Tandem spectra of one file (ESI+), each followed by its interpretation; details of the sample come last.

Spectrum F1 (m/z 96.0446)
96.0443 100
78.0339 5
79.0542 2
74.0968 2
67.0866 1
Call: C5H6NO+; most likely C5H5NO as [M+H]+. No structure assigned.
Annotated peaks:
- 78.0339 = C5H4N+ (H2O lost)
- 96.0443 = precursor
Possible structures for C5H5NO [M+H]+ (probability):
- 3-hydroxypyridine, Oc1cccnc1 (0.41)
- 2-Pyridone, O=c1cccc[nH]1 (0.04)
- Pyridine-N-oxide, [O-][n+]1ccccc1 (0.03)
- none of these (0.52)

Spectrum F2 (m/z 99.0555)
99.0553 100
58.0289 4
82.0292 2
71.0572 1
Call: The ion is C4H7N2O+.
Annotated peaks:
- 58.0289 = C2H4NO+ (C2H3N lost)
- 82.0292 = C4H4NO+ (NH3 lost)
- 99.0553 = precursor

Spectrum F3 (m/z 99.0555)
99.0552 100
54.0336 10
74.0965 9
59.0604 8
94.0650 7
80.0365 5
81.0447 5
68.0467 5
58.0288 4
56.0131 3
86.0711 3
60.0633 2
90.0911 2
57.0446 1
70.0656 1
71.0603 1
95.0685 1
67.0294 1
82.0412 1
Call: The ion is C4H7N2O+.
Annotated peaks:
- 54.0336 = C3H4N+ (CH3NO lost)
- 56.0131 = C2H2NO+ (C2H5N lost)
- 57.0446 = C2H5N2+ (C2H2O lost)
- 58.0288 = C2H4NO+ (C2H3N lost)
- 67.0294 = C3H3N2+ (CH4O lost)
- 71.0603 = C3H7N2+ (CO lost)
- 80.0365 = C4H4N2+•
- 81.0447 = C4H5N2+ (H2O lost)
- 99.0552 = precursor

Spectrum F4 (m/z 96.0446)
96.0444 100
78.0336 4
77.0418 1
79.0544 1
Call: C5H6NO+; most likely C5H5NO as [M+H]+. No structure assigned.
Annotated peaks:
- 78.0336 = C5H4N+ (H2O lost)
- 96.0444 = precursor
Possible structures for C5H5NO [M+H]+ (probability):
- Pyridine-N-oxide, [O-][n+]1ccccc1 (0.30)
- 2-Pyridone, O=c1cccc[nH]1 (0.09)
- 4-Pyridinol, O=c1cc[nH]cc1 (0.07)
- none of these (0.54)

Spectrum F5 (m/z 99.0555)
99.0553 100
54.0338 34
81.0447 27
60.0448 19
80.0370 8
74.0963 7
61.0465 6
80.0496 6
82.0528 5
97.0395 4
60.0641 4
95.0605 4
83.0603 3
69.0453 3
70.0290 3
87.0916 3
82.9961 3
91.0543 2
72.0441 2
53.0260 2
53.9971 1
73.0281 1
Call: C4H7N2O+; most likely C4H6N2O as [M+H]+. No structure assigned.
Annotated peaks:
- 53.9971 = C2NO+ (C2H7N lost)
- 54.0338 = C3H4N+ (CH3NO lost)
- 60.0448 = C2H6NO+ (C2HN lost)
- 69.0453 = C3H5N2+ (CH2O lost)
- 70.0290 = C3H4NO+ (CH3N lost)
- 72.0441 = C3H6NO+ (HCN lost)
- 80.0370 = C4H4N2+•
- 81.0447 = C4H5N2+ (H2O lost)
- 99.0553 = precursor
Possible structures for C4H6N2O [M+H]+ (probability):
- 1H-imidazol-5-ylmethanol, OCc1cnc[nH]1 (0.47)
- none of these (0.53)

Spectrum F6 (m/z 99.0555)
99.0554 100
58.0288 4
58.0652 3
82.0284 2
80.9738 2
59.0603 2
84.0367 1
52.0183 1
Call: The ion is C4H7N2O+.
Annotated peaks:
- 52.0183 = C3H2N+ (CH5NO lost)
- 58.0288 = C2H4NO+ (C2H3N lost)
- 82.0284 = C4H4NO+ (NH3 lost)
- 99.0554 = precursor

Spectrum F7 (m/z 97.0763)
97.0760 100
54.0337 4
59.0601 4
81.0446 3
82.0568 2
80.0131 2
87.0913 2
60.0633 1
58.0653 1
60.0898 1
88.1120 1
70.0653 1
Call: C5H9N2+; most likely C5H8N2 as [M+H]+. No structure assigned.
Annotated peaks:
- 54.0337 = C3H4N+ (C2H5N lost)
- 58.0653 = C3H8N+ (C2HN lost)
- 59.0601 = C2H7N2+ (C3H2 lost)
- 70.0653 = C4H8N+ (HCN lost)
- 81.0446 = C4H5N2+ (CH4 lost)
- 97.0760 = precursor
Possible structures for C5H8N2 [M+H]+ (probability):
- 3,5-Dimethylpyrazole, Cc1cc(C)[nH]n1 (0.46)
- 1,2-Dimethylimidazole, Cc1nccn1C (0.14)
- 1,3-Dimethylpyrazole, Cc1ccn(C)n1 (0.04)
- none of these (0.36)

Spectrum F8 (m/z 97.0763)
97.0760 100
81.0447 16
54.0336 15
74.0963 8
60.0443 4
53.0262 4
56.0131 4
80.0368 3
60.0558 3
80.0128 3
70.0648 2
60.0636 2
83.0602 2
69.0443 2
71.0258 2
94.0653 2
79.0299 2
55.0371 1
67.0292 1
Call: C5H9N2+; most likely C5H8N2 as [M+H]+. No structure assigned.
Annotated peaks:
- 54.0336 = C3H4N+ (C2H5N lost)
- 67.0292 = C3H3N2+ (C2H6 lost)
- 69.0443 = C3H5N2+ (C2H4 lost)
- 70.0648 = C4H8N+ (HCN lost)
- 81.0447 = C4H5N2+ (CH4 lost)
- 83.0602 = C4H7N2+ (CH2 lost)
- 97.0760 = precursor
Possible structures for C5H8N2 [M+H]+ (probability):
- 3,5-Dimethylpyrazole, Cc1cc(C)[nH]n1 (0.36)
- 1,2-Dimethylimidazole, Cc1nccn1C (0.09)
- 2-ethyl-3-iminocyclopropen-1-amine, CCc1c(N)c1=N (0.04)
- none of these (0.51)

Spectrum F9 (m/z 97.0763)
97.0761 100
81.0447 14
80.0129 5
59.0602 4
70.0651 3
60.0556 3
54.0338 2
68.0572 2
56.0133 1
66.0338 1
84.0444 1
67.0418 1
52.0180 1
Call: C5H9N2+; most likely C5H8N2 as [M+H]+. No structure assigned.
Annotated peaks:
- 52.0180 = C3H2N+ (C2H7N lost)
- 54.0338 = C3H4N+ (C2H5N lost)
- 59.0602 = C2H7N2+ (C3H2 lost)
- 66.0338 = C4H4N+ (CH5N lost)
- 70.0651 = C4H8N+ (HCN lost)
- 81.0447 = C4H5N2+ (CH4 lost)
- 97.0761 = precursor
Possible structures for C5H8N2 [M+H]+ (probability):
- 3,5-Dimethylpyrazole, Cc1cc(C)[nH]n1 (0.36)
- 1,2-Dimethylimidazole, Cc1nccn1C (0.13)
- 1,5-Dimethyl-1H-imidazole, Cc1cncn1C (0.10)
- none of these (0.41)

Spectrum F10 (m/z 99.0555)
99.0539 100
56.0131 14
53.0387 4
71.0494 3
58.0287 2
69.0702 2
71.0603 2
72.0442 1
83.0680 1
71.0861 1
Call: C4H7N2O+; most likely C4H6N2O as [M+H]+. No structure assigned.
Annotated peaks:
- 56.0131 = C2H2NO+ (C2H5N lost)
- 58.0287 = C2H4NO+ (C2H3N lost)
- 71.0603 = C3H7N2+ (CO lost)
- 72.0442 = C3H6NO+ (HCN lost)
Possible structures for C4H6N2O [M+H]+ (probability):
- C=CNC(=O)N=C (in silico) (0.08)
- 3-methyl-2H-imidazol-4-one, CN1CN=CC1=O (0.03)
- none of these (0.89)

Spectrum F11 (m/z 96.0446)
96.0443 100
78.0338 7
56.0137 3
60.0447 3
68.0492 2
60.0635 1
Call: C5H6NO+; most likely C5H5NO as [M+H]+. No structure assigned.
Annotated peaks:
- 56.0137 = C2H2NO+ (C3H4 lost)
- 68.0492 = C4H6N+ (CO lost)
- 78.0338 = C5H4N+ (H2O lost)
- 96.0443 = precursor
Possible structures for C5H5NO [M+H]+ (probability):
- 3-hydroxypyridine, Oc1cccnc1 (0.36)
- 4-Pyridinol, O=c1cc[nH]cc1 (0.07)
- 2-Pyridone, O=c1cccc[nH]1 (0.04)
- none of these (0.53)

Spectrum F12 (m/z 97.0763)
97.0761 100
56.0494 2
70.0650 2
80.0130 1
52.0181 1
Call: The ion is C5H9N2+.
Annotated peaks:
- 52.0181 = C3H2N+ (C2H7N lost)
- 56.0494 = C3H6N+ (C2H3N lost)
- 70.0650 = C4H8N+ (HCN lost)
- 97.0761 = precursor
